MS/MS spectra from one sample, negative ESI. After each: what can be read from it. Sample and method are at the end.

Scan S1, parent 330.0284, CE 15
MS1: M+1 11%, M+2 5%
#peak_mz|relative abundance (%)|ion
134.0373|100|
149.0607|51|C9H9O2-
100.0038|17|C3H2NO3-
160.0165|14|
250.0715|12|C12H12NO5- (loss of SO3)
175.0399|10|C10H7O3-
135.0408|9|
150.0638|6|
191.0592|6|
132.0212|5|
190.0511|4|C10H8NO3-
C12H12NO8S-; most likely C12H13NO8S as [M-H]-. No structure assigned. Class: Carboxylic acids and derivatives. (p = 0.99). Retention time: 124 s.

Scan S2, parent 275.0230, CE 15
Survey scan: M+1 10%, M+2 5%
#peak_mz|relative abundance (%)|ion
195.0669|100|C10H11O4- (loss of SO3)
135.0446|34|C8H7O2-
136.0526|31|
275.0232|25|C10H11O7S- precursor
196.0692|15|
119.0497|9|
108.0207|8|
134.0370|7|
151.0756|6|C9H11O2-
59.0139|5|C2H3O2-
121.0303|4|
123.0444|4|C7H7O2-
193.0510|4|
137.0545|3|
Formula C10H12O7S, ion [M-H]-. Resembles Dihydro-ferulic acid sulfate (COc1cc(CCC(=O)O)ccc1OS(=O)(=O)O) but not peak for peak; possibly an isomer. Compound class: Phenylpropanoids and polyketides / Phenylpropanoic acids. Retention time: 134 s.

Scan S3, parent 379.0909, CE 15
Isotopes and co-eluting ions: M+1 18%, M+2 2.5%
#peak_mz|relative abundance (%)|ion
178.0513|100|
134.0614|49|
179.0544|15|
77.0392|5|C6H5-
379.0865|4|
132.0439|3|
C18H14F3N2O4-; most likely C18H15F3N2O4 as [M-H]-. No structure assigned. Class: Benzene and substituted derivatives. (p = 0.97). Retention time: 147 s.

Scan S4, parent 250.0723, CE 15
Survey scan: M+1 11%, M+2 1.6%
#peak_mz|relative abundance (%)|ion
163.0630|100|
134.0372|69|
161.0456|51|C6H9O5- (loss of C6H3N)
161.0618|46|C10H9O2- (loss of C2H3NO3)
109.0231|39|
159.0441|36|C10H7O2- (loss of C2H5NO3)
101.0393|35|C8H5-
123.0081|35|
190.0500|33|C10H8NO3- (loss of C2H4O2)
209.1295|31|
117.0340|30|C8H5O-
135.0823|29|C9H11O-
139.0038|27|
152.0482|27|
109.0450|26|
133.0293|26|C8H5O2-
94.0319|24|
162.0895|24|
190.9393|24|
128.0335|23|
163.1126|23|
108.0322|22|
205.0857|21|
62.9512|20|
148.0484|20|
209.1183|20|
131.0376|20|
134.0244|19|C7H4NO2-
Ion formula probably C12H12NO5-. (p = 0.60). Retention time: 148 s.

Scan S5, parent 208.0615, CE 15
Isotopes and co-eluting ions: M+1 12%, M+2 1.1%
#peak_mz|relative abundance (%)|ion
132.0462|100|C8H6NO- (loss of C2H4O3)
164.0702|83|
92.0281|77|
147.0327|72|
131.0381|57|
120.0215|47|
107.0510|45|C7H7O-
148.0397|44|C8H6NO2- (loss of C2H4O2)
146.0257|43|
120.0448|42|C7H6NO- (loss of C3H4O3)
132.0502|37|
208.0633|31|C10H10NO4- precursor
151.0584|29|
162.0556|27|C9H8NO2- (loss of CH2O2)
121.0463|24|
164.0767|24|
148.0459|22|
137.1817|19|
149.0474|17|
203.2110|17|
64.0263|16|
76.9774|16|
150.0982|15|
160.9012|15|
79.0091|14|
96.0461|14|C5H6NO-
123.8850|14|
61.0543|14|
Ion formula C10H10NO4-; adduct and structure open. (p = 0.94). Retention time: 162 s.

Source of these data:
Instrument: Waters SYNAPT G2-S
